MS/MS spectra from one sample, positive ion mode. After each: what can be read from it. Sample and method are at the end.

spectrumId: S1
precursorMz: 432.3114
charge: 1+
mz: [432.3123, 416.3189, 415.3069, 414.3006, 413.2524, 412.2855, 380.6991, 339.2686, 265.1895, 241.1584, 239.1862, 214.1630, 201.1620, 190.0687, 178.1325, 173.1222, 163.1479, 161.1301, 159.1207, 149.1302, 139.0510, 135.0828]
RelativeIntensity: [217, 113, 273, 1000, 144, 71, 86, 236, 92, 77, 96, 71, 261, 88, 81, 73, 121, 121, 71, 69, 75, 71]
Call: Composition C26H42NO4+; not identified further. Estimated probability 0.99. RT 286 s.
Peaks: 432.3123 C26H42NO4+ precursor; 414.3006 C26H40NO3+ (H2O lost); 339.2686 C24H35O+ (C2H7NO3 lost); 241.1584 C17H21O+ (C9H21NO3 lost); 201.1620 C15H21+; 163.1479 C12H19+

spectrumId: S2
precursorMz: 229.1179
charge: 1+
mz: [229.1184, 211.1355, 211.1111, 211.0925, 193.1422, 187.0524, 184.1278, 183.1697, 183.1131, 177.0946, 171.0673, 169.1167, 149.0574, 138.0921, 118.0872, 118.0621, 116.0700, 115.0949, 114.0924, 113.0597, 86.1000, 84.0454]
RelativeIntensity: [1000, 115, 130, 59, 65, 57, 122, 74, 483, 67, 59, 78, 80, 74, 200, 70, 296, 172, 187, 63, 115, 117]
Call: Ion C10H17N2O4+, likely [M+H]+ of C10H16N2O4; structure open. Class: Carboxylic acids and derivatives. Estimated probability 0.93. RT 90 s.
Peaks: 229.1184 C10H17N2O4+ precursor; 183.1131 C9H15N2O2+ (CH2O2 lost); 171.0673 C8H11O4+ (C2H6N2 lost); 149.0574 C4H9N2O4+ (C6H8 lost); 138.0921 C8H12NO+ (C2H5NO3 lost); 118.0872 C5H12NO2+ (C5H5NO2 lost); 116.0700 C5H10NO2+ (C5H7NO2 lost); 114.0924 C6H12NO+ (C4H5NO3 lost); 113.0597 C6H9O2+ (C4H8N2O2 lost); 84.0454 C4H6NO+ (C6H11NO3 lost)
Chance of each structure for C10H16N2O4 [M+H]+: Pyroglutamylvaline, CC(C)C(NC(=O)C1CCC(=O)N1)C(=O)O: 0.43; something else: 0.57

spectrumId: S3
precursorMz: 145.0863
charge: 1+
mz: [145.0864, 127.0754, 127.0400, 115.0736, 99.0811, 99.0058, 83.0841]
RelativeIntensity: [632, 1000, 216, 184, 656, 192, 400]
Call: Ion C7H13O3+, likely [M+H]+ of C7H12O3; structure open. Estimated probability 0.90. RT 49 s.
Peaks: 145.0864 C7H13O3+ precursor; 127.0754 C7H11O2+ (H2O lost); 115.0736 C6H11O2+ (CH2O lost); 99.0811 C6H11O+ (CH2O2 lost); 83.0841 C6H11+ (CH2O3 lost)
Chance of each structure for C7H12O3 [M+H]+: 3-pentyldioxirane-3-carbaldehyde, CCCCCC1(C=O)OO1: 0.20; (3,3-dimethylcyclobutyl) hydrogen carbonate, CC1(C)CC(OC(=O)O)C1: 0.07; 5-butyldioxolan-3-one, CCCCC1CC(=O)OO1: 0.05; 4-(hydroxymethyl)-3,3-dimethyloxolan-2-one, CC1(C)C(=O)OCC1CO: 0.05; something else: 0.63

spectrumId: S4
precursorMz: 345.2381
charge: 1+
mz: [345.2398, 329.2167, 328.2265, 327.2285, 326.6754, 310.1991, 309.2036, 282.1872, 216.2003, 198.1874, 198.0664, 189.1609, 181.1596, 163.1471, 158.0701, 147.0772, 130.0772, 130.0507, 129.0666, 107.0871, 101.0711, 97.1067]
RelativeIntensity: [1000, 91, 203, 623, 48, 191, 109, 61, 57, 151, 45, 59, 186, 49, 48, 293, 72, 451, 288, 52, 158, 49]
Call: Ion C17H33N2O5+, likely [M+H]+ of C17H32N2O5; structure open. Class: Carboxylic acids and derivatives. Estimated probability 0.97. RT 255 s.
Peaks: 345.2398 C17H33N2O5+ precursor; 327.2285 C17H31N2O4+ (H2O lost); 310.1991 C17H28NO4+ (H2O + NH3 lost); 198.1874 C12H24NO+ (C5H9NO4 lost); 189.1609 C9H21N2O2+ (C8H12O3 lost); 181.1596 C12H21O+ (C5H12N2O4 lost); 163.1471 C12H19+ (C5H14N2O5 lost); 147.0772 C5H11N2O3+ (C12H22O2 lost); 130.0507 C5H8NO3+; 129.0666 C5H9N2O2+; 107.0871 C8H11+; 101.0711 C4H9N2O+
Chance of each structure for C17H32N2O5 [M+H]+: 3-hydroxylauroyl glutamine, CCCCCCCCCC(O)CC(=O)NC(CCC(N)=O)C(=O)O (in silico): 0.13; something else: 0.87

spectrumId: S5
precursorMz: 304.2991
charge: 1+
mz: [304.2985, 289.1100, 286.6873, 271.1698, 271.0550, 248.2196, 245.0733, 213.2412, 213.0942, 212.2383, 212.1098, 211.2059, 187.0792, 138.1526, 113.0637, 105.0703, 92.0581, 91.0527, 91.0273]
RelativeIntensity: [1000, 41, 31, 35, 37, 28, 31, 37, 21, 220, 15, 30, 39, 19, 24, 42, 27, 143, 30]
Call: Composition C21H38N+; not identified further. Class: Benzene and substituted derivatives. Estimated probability 0.99. RT 341 s.
Peaks: 304.2985 C21H38N+ precursor; 212.2383 C14H30N+ (C7H8 lost); 105.0703 C8H9+ (C13H29N lost); 91.0527 C7H7+

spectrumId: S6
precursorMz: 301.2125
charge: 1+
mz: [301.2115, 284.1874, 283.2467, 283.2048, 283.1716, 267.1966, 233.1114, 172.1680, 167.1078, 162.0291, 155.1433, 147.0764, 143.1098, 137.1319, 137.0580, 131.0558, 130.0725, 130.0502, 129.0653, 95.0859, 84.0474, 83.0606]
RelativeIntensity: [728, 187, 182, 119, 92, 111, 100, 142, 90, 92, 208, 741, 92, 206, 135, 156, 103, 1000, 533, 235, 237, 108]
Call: Ion C15H29N2O4+, likely [M+H]+ of C15H28N2O4; structure open. Estimated probability 0.93. RT 246 s.
Peaks: 301.2115 C15H29N2O4+ precursor; 284.1874 C15H26NO4+ (NH3 lost); 283.2048 C15H27N2O3+ (H2O lost); 172.1680 C10H22NO+ (C5H7NO3 lost); 167.1078 C10H15O2+ (C5H14N2O2 lost); 155.1433 C10H19O+ (C5H10N2O3 lost); 147.0764 C5H11N2O3+ (C10H18O lost); 137.1319 C10H17+ (C5H12N2O4 lost); 137.0580 C8H9O2+ (C7H20N2O2 lost); 130.0502 C5H8NO3+ (C10H21NO lost); 129.0653 C5H9N2O2+ (C10H20O2 lost); 95.0859 C7H11+; 83.0606 C4H7N2+
Chance of each structure for C15H28N2O4 [M+H]+: Gln-C10:0, CCCCCCCCCC(=O)NC(CCC(N)=O)C(=O)O: 0.30; something else: 0.70

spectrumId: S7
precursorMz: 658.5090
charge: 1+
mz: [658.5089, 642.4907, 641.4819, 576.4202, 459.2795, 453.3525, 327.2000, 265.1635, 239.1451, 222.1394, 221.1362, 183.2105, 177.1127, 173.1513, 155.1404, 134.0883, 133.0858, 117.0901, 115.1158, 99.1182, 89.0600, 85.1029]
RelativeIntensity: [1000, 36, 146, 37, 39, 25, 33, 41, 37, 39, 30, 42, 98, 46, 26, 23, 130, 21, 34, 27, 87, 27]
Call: Ion C33H72NO11+, likely [M+NH4]+ of C33H68O11; structure open. Class: Organooxygen compounds. Estimated probability 0.99. RT 404 s.
Peaks: 658.5089 C33H72NO11+ precursor; 641.4819 C33H69O11+ (NH3 lost); 459.2795 C20H43O11+ (C13H29N lost); 327.2000 C14H31O8+; 265.1635 C12H25O6+; 239.1451 C17H19O+; 221.1362 C10H21O5+; 183.2105 C13H27+; 177.1127 C8H17O4+; 133.0858 C6H13O3+; 117.0901 C6H13O2+; 99.1182 C7H15+; 89.0600 C4H9O2+; 85.1029 C6H13+
Chance of each structure for C33H68O11 [M+NH4]+: C13-Alcohol-10-ethoxylate, CCCCCCCCCCCCCOCCOCCOCCOCCOCCOCCOCCOCCOCCOCCO: 0.43; CCCCCCCCCCCC(C)OCCOCCOCCOCCOCCOCCOCCOCCOCCOCCO: 0.06; CC(C)CCCCCCCCCCOCCOCCOCCOCCOCCOCCOCCOCCOCCOCCO: 0.05; something else: 0.46

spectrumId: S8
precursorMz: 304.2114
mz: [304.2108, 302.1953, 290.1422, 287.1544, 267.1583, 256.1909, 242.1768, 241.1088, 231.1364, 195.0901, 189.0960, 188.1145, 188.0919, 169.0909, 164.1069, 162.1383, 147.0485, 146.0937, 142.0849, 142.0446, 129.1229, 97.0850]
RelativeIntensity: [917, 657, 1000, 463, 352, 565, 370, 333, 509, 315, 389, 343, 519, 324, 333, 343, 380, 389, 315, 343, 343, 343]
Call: Unassigned. RT 176 s.

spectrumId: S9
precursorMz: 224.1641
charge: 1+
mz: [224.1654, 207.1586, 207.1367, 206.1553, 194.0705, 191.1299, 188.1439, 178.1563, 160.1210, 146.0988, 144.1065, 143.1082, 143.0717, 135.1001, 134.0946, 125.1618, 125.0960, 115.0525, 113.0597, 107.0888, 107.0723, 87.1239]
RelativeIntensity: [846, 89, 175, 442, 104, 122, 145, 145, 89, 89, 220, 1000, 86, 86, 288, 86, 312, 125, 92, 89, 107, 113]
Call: Ion formula probably C13H22NO2+. Estimated probability 0.83. RT 242 s.
Peaks: 224.1654 C13H22NO2+ precursor; 207.1367 C13H19O2+ (NH3 lost); 206.1553 C13H20NO+ (H2O lost); 188.1439 C13H18N+ (2 H2O lost); 143.1082 C8H15O2+ (C5H7N lost); 134.0946 C9H12N+ (C4H10O2 lost); 125.0960 C8H13O+ (C5H9NO lost); 115.0525 C9H7+ (C4H15NO2 lost); 113.0597 C6H9O2+ (C7H13N lost)

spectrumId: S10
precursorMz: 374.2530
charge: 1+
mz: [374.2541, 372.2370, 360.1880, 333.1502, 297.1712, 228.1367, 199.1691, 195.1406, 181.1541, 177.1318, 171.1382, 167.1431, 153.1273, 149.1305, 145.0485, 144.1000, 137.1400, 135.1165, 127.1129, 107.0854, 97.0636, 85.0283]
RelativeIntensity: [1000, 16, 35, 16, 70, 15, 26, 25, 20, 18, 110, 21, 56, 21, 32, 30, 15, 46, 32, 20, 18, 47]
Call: Lipid: CAR 12:1;O2 (C19H35NO6, [M+H]+). Only the carbons, unsaturation and extra oxygens of the chain are known. RT 199 s.
Peaks: 374.2541 C19H36NO6+ precursor; 297.1712 C16H25O5+ (C3H11NO lost); 199.1691 C12H23O2+ (C7H13NO4 lost); 171.1382 C10H19O2+; 167.1431 C11H19O+; 153.1273 C10H17O+; 145.0485 C6H9O4+; 135.1165 C10H15+; 127.1129 C8H15O+; 107.0854 C8H11+; 97.0636 C6H9O+; 85.0283 C4H5O2+

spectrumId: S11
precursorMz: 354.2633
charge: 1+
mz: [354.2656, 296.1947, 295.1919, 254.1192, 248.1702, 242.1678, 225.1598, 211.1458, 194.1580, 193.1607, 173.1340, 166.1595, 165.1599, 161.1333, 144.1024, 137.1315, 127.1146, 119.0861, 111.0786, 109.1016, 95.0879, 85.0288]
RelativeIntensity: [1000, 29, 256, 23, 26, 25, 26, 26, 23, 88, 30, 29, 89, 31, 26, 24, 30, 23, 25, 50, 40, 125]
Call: Level 3: CAR 13:2 | C20H35NO4 | [M+H]+. RT 281 s.
Peaks: 354.2656 C20H36NO4+ precursor; 295.1919 C17H27O4+ (C3H9N lost); 193.1607 C13H21O+ (C7H15NO3 lost); 173.1340 C13H17+ (C7H19NO4 lost); 166.1595 C11H20N+ (C9H16O4 lost); 161.1333 C12H17+ (C8H19NO4 lost); 144.1024 C7H14NO2+; 137.1315 C10H17+; 119.0861 C9H11+; 111.0786 C7H11O+; 109.1016 C8H13+; 85.0288 C4H5O2+

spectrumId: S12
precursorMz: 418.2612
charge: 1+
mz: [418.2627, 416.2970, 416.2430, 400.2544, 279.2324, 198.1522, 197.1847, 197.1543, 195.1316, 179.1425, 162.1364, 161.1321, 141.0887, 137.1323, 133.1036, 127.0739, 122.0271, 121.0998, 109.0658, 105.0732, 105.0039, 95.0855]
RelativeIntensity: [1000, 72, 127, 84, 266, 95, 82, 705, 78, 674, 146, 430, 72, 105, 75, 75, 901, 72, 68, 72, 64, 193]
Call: Ion C21H40NO5S+, likely [M+H]+ of C21H39NO5S; structure open. Estimated probability 0.91. RT 256 s.
Peaks: 418.2627 C21H40NO5S+ precursor; 400.2544 C21H38NO4S+ (H2O lost); 279.2324 C18H31O2+ (C3H9NO3S lost); 197.1543 C12H21O2+; 179.1425 C12H19O+; 161.1321 C12H17+; 137.1323 C10H17+; 133.1036 C7H17S+; 127.0739 C7H11O2+; 122.0271 C3H8NO2S+; 121.0998 C9H13+; 109.0658 C7H9O+; 105.0732 C5H13S+; 95.0855 C7H11+

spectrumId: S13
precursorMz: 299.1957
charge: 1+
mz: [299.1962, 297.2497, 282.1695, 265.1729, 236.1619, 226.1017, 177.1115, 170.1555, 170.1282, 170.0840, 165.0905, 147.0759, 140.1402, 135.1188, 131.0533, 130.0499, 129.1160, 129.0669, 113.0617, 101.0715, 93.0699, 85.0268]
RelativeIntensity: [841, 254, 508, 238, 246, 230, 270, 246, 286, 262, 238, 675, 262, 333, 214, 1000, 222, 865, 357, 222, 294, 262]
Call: Composition C15H27N2O4+; not identified further. Class: Carboxylic acids and derivatives. Estimated probability 0.93. RT 238 s.
Peaks: 299.1962 C15H27N2O4+ precursor; 282.1695 C15H24NO4+ (NH3 lost); 236.1619 C14H22NO2+ (CH5NO2 lost); 170.1555 C10H20NO+ (C5H7NO3 lost); 165.0905 C10H13O2+ (C5H14N2O2 lost); 147.0759 C5H11N2O3+ (C10H16O lost); 135.1188 C10H15+ (C5H12N2O4 lost); 130.0499 C5H8NO3+ (C10H19NO lost); 129.0669 C5H9N2O2+ (C10H18O2 lost); 101.0715 C4H9N2O+ (C11H18O3 lost); 93.0699 C7H9+; 85.0268 C4H5O2+

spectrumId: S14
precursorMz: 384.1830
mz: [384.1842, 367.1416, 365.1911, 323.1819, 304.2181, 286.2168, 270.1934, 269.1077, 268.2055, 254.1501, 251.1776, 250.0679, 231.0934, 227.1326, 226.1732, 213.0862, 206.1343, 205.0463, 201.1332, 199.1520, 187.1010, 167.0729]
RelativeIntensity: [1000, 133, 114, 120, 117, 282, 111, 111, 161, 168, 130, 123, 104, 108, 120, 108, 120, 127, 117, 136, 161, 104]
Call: Unassigned. RT 144 s.

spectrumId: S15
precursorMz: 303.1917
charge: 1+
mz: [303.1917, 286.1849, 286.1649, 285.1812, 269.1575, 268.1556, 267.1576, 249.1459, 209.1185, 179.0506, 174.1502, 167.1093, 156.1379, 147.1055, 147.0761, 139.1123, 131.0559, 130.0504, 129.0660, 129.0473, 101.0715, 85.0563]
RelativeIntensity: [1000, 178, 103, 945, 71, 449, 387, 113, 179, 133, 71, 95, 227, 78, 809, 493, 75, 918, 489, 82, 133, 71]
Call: Ion C14H27N2O5+, likely [M+H]+ of C14H26N2O5; structure open. Class: Carboxylic acids and derivatives. Estimated probability 0.97. RT 191 s.
Peaks: 303.1917 C14H27N2O5+ precursor; 286.1649 C14H24NO5+ (NH3 lost); 285.1812 C14H25N2O4+ (H2O lost); 268.1556 C14H22NO4+ (H2O + NH3 lost); 249.1459 C10H21N2O5+ (C4H6 lost); 209.1185 C12H17O3+ (C2H10N2O2 lost); 174.1502 C9H20NO2+ (C5H7NO3 lost); 156.1379 C9H18NO+ (C5H9NO4 lost); 147.0761 C5H11N2O3+ (C9H16O2 lost); 139.1123 C9H15O+ (C5H12N2O4 lost); 130.0504 C5H8NO3+ (C9H19NO2 lost); 129.0660 C5H9N2O2+ (C9H18O3 lost); 101.0715 C4H9N2O+

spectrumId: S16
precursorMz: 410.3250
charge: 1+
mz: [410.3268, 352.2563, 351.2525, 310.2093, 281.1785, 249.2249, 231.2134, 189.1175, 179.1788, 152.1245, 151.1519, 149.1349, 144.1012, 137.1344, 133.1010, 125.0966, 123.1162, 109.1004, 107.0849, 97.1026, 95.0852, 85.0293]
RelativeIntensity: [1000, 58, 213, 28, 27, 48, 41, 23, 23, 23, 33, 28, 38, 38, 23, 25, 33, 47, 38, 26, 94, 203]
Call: acylcarnitine; CAR 17:2; C24H43NO4; [M+H]+. RT 347 s.
Peaks: 410.3268 C24H44NO4+ precursor; 351.2525 C21H35O4+ (C3H9N lost); 231.2134 C17H27+ (C7H17NO4 lost); 179.1788 C13H23+; 144.1012 C7H14NO2+; 137.1344 C10H17+; 133.1010 C10H13+; 125.0966 C8H13O+; 123.1162 C9H15+; 109.1004 C8H13+; 107.0849 C8H11+; 97.1026 C7H13+; 95.0852 C7H11+; 85.0293 C4H5O2+

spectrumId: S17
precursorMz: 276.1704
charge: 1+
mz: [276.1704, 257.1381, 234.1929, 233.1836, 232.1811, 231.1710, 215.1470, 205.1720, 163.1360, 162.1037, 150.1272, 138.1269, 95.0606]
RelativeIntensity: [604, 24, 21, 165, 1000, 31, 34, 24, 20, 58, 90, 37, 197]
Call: Composition C15H22N3O2+; not identified further. Estimated probability 0.95. RT 196 s.
Peaks: 276.1704 C15H22N3O2+ precursor; 232.1811 C14H22N3+ (CO2 lost); 162.1037 C9H12N3+ (C6H10O2 lost); 150.1272 C10H16N+ (C5H6N2O2 lost); 95.0606 C5H7N2+ (C10H15NO2 lost)
Chance of each structure for C15H21N3O2 [M+H]+: CCCCCc1cccn1C(Cc1cnc[nH]1)C(=O)O (in silico): 0.12; something else: 0.88

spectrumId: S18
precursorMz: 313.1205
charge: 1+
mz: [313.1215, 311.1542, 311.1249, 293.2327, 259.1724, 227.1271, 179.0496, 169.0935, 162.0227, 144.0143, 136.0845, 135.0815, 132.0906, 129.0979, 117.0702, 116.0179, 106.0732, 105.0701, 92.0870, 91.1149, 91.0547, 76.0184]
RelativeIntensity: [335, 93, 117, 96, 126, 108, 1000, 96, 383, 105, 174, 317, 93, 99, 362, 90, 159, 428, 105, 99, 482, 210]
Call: Ion C14H21N2O4S+, likely [M+H]+ of C14H20N2O4S; structure open. Class: Carboxylic acids and derivatives. Estimated probability 0.94. RT 137 s.
Peaks: 313.1215 C14H21N2O4S+ precursor; 227.1271 C12H19O4+ (C2H2N2S lost); 162.0227 C5H8NO3S+ (C9H13NO lost); 135.0815 C9H11O+ (C5H10N2O3S lost); 117.0702 C9H9+ (C5H12N2O4S lost); 116.0179 C4H6NOS+ (C10H15NO3 lost); 105.0701 C8H9+; 91.0547 C7H7+

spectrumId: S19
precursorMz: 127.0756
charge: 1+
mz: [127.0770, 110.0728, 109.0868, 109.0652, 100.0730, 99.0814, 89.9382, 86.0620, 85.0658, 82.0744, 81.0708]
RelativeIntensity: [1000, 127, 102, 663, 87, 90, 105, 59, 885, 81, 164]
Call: Composition C7H11O2+; not identified further. Class: Organooxygen compounds. Estimated probability 1.00. RT 150 s.
Peaks: 127.0770 C7H11O2+ precursor; 109.0652 C7H9O+ (H2O lost); 99.0814 C6H11O+ (CO lost); 85.0658 C5H9O+ (C2H2O lost); 81.0708 C6H9+ (CH2O2 lost)

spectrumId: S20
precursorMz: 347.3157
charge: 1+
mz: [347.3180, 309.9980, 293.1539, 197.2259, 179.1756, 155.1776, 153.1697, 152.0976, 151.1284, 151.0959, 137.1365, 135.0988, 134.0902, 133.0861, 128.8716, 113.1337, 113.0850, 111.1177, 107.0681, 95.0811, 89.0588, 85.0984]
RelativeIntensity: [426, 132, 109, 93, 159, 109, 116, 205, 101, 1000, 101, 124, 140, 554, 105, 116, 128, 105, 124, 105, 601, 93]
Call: Ion C20H43O4+, likely [M+H]+ of C20H42O4; structure open. Estimated probability 0.93. RT 444 s.
Peaks: 347.3180 C20H43O4+ precursor; 197.2259 C14H29+ (C6H14O4 lost); 151.0959 C6H15O4+ (C14H28 lost); 113.1337 C8H17+; 111.1177 C8H15+
Chance of each structure for C20H42O4 [M+H]+: 2-[2-(2-tetradecoxyethoxy)ethoxy]ethanol, CCCCCCCCCCCCCCOCCOCCOCCO: 0.41; 1-[2-[2-(2-hexoxyethoxy)ethoxy]ethoxy]octane, CCCCCCCCOCCOCCOCCOCCCCCC: 0.03; 2-[2-(2-tetradecan-7-yloxyethoxy)ethoxy]ethanol, CCCCCCCC(CCCCCC)OCCOCCOCCO: 0.03; 2-[2-(2-tetradecan-5-yloxyethoxy)ethoxy]ethanol, CCCCCCCCCC(CCCC)OCCOCCOCCO: 0.03; something else: 0.50

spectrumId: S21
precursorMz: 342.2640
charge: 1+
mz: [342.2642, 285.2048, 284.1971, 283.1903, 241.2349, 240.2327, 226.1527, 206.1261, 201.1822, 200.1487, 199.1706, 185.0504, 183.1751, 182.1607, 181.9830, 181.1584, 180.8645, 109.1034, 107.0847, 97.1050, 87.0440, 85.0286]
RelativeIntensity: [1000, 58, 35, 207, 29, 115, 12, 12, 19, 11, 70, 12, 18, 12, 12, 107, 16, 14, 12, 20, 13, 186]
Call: Lipid: CAR 12:1 (C19H35NO4, [M+H]+). Double-bond position and branching are not determined. RT 285 s.
Peaks: 342.2642 C19H36NO4+ precursor; 285.2048 C16H29O4+ (C3H7N lost); 283.1903 C16H27O4+ (C3H9N lost); 240.2327 C15H30NO+ (C4H6O3 lost); 199.1706 C12H23O2+ (C7H13NO2 lost); 183.1751 C12H23O+ (C7H13NO3 lost); 181.1584 C12H21O+ (C7H15NO3 lost); 107.0847 C8H11+; 87.0440 C4H7O2+; 85.0286 C4H5O2+

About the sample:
Organism or sample type: Homo sapiens
MS platform: maXis
Preparation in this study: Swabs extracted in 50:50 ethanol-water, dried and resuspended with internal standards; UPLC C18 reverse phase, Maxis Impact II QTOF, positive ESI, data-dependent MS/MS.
Time: Week 11
Method: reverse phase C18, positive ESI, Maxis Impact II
Material: skin swab, armpit
Clinical group: healthy
Project: Lululemon clothes study
MassIVE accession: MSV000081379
